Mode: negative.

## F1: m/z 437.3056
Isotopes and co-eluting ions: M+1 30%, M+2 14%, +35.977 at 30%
61.9883 <0.14>
205.1593 <0.67> <C14H21O->
328.9917 <0.08>
366.2624 <0.09>
437.3056 <1.00> <precursor>
Call: The ion is C29H41O3-. Confidence 0.91. RT 13.5 min. Collision energy 30.

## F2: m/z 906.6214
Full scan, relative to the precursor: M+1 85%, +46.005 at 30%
121.0294 <0.06> <C7H5O2->
257.2283 <0.21> <C19H29->
301.2168 <1.00> <C20H29O2->
302.2201 <0.07>
323.2955 <0.54> <C21H39O2->
832.5773 <0.26>
Call: C51H89NO10P-; most likely C49H86NO8P as [M+CH3COO]-. No structure assigned. Likely class: Glycerophospholipids. Confidence 0.99. RT 13.6 min. Collision energy 30.

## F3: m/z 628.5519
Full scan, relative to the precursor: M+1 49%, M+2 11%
134.0249 <0.06> <C7H4NO2->
253.2176 <0.25> <C16H29O2->
283.2641 <0.21> <C18H35O2->
326.3064 <0.34> <C20H40NO2->
338.3072 <0.35> <C21H40NO2->
354.8969 <0.06>
532.5110 <0.08> <C35H66NO2- loss of C2H8O4>
548.6370 <0.05>
568.5298 <1.00> <C35H70NO4- loss of C2H4O2>
569.5363 <0.09>
Call: C37H74NO6-; most likely C35H71NO4 as [M+CH3COO]-. No structure assigned. Likely class: Sphingolipids. Confidence 0.99. RT 13.6 min. Collision energy 30.

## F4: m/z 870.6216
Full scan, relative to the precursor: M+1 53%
168.0426 <0.04>
224.0691 <0.03>
279.2345 <0.01>
281.2486 <0.54> <C18H33O2->
282.2525 <0.03>
307.2642 <1.00> <C20H35O2->
308.2678 <0.06>
506.3260 <0.04> <C25H49NO7P->
796.5872 <0.22> <C45H83NO8P- loss of C3H6O2>
797.5854 <0.03>
Call: PC 18:1_20:2, C46H86NO8P, [M+CH3COO]-; phosphatidylcholine by its class-specific fragments. RT 13.7 min. Collision energy 30.

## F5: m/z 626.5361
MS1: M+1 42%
324.2932 <0.06>
329.8250 <0.04>
362.0065 <0.04>
518.4943 <0.08> <C34H64NO2- loss of C3H8O4>
566.5169 <1.00> <C35H68NO4- loss of C2H4O2>
567.5165 <0.11>
Call: C37H72NO6-; most likely C35H69NO4 as [M+CH3COO]-. No structure assigned. Confidence 0.98. RT 13.7 min. Collision energy 30.

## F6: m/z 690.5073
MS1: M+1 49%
140.0111 <0.04>
196.0392 <0.03>
227.2018 <0.27> <C14H27O2->
227.2285 <0.03>
241.2181 <0.06> <C15H29O2->
255.1984 <0.03>
255.2331 <1.00> <C16H31O2->
256.2372 <0.06>
269.2491 <0.03>
283.2644 <0.11> <C18H35O2->
452.2802 <0.05>
690.5027 <0.06> <precursor>
Call: Level 3: PE 16:0_16:0 | C37H74NO8P | [M-H]-. Branching and the place of the chain on the backbone are not determined. RT 13.8 min. Collision energy 30.

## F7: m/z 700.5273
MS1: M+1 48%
199.9942 <0.05>
279.2327 <1.00> <C18H31O2->
279.2688 <0.08> <C19H35O->
280.2337 <0.09>
343.2444 <0.05>
420.2911 <0.06>
438.3003 <0.10>
700.5311 <0.13> <precursor>
Call: C39H75NO7P-; most likely C39H76NO7P as [M-H]-. No structure assigned. Likely class: Glycerophospholipids. Confidence 0.99. RT 13.8 min. Collision energy 30.

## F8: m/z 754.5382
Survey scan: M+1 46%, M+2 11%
140.0117 <0.04>
196.0380 <0.02>
279.2330 <1.00> <C18H31O2->
280.2363 <0.05>
295.2642 <0.36> <C19H35O2->
296.2675 <0.02>
305.2491 <0.01>
474.2990 <0.01>
492.3097 <0.04> <C24H47NO7P->
754.5392 <0.10> <precursor>
Call: Fragments are those of a phosphatidylethanolamine. Mass fits PE 18:2_19:1, C42H78NO8P, as [M-H]-. Chain lengths come from the fragments; sn-positions and double-bond positions are open. RT 13.8 min. Collision energy 30.

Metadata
Organism or sample type: Caenorhabditis elegans
Instrument: Thermo Orbitrap ID-X Tribrid
Genotype: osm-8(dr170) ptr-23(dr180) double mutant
Time: day 1 adult
Medium: NGM plates with OP50, 51 mM NaCl
Material: whole worms (day 1 adults)
Method: negative mode lipidomics, C18
Sample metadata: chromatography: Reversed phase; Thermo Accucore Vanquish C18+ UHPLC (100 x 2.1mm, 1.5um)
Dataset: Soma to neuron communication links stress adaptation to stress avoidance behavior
